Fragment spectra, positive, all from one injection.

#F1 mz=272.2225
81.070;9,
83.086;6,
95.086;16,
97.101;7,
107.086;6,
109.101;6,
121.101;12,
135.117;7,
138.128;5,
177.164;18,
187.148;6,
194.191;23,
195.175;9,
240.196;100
The ion is C15H30NO3+. (p = 1.00). Retention time: 579 s.
Annotated peaks: 81.070 C6H9+ | 83.086 C6H11+ | 95.086 C7H11+ | 97.101 C7H13+ | 107.086 C8H11+ | 109.101 C8H13+ | 121.101 C9H13+ | 135.117 C10H15+ | 138.128 C9H16N+ | 177.164 C13H21+ (loss of C2H9NO3) | 187.148 C14H19+ (loss of CH11NO3) | 194.191 C13H24N+ (loss of C2H6O3) | 195.175 C13H23O+ (loss of C2H7NO2) | 240.196 C14H26NO2+ (loss of CH4O)

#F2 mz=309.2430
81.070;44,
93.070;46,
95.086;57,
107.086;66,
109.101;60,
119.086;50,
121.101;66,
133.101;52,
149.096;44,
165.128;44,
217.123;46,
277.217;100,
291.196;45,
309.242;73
The ion is C19H33O3+. (p = 1.00). Retention time: 579 s.
Annotated peaks: 81.070 C6H9+ | 93.070 C7H9+ | 95.086 C7H11+ | 107.086 C8H11+ | 109.101 C8H13+ | 119.086 C9H11+ | 121.101 C9H13+ | 133.101 C10H13+ | 149.096 C10H13O+ | 165.128 C11H17O+ | 277.217 C18H29O2+ (loss of CH4O) | 309.242 C19H33O3+ (precursor)

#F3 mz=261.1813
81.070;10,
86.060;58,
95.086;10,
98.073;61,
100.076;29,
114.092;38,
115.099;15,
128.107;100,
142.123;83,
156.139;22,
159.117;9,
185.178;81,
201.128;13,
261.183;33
Ion C12H25N2O4+, likely [M+H]+ of C12H24N2O4; structure open. (p = 0.91). Retention time: 582 s.
Annotated peaks: 81.070 C6H9+ | 86.060 C4H8NO+ | 95.086 C7H11+ | 100.076 C5H10NO+ | 114.092 C6H12NO+ | 128.107 C7H14NO+ | 142.123 C8H16NO+ | 156.139 C9H18NO+ | 261.183 C12H25N2O4+ (precursor)

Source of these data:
Source given for the study: environmental samples
MS platform: Q Exactive
Material: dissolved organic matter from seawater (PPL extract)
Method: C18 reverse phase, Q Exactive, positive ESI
Extract: solid phase extraction (PPL), methanol
Data set: Lab ETNP 2017 and 2018
Keywords: DOM, marine metabolomes
Accession: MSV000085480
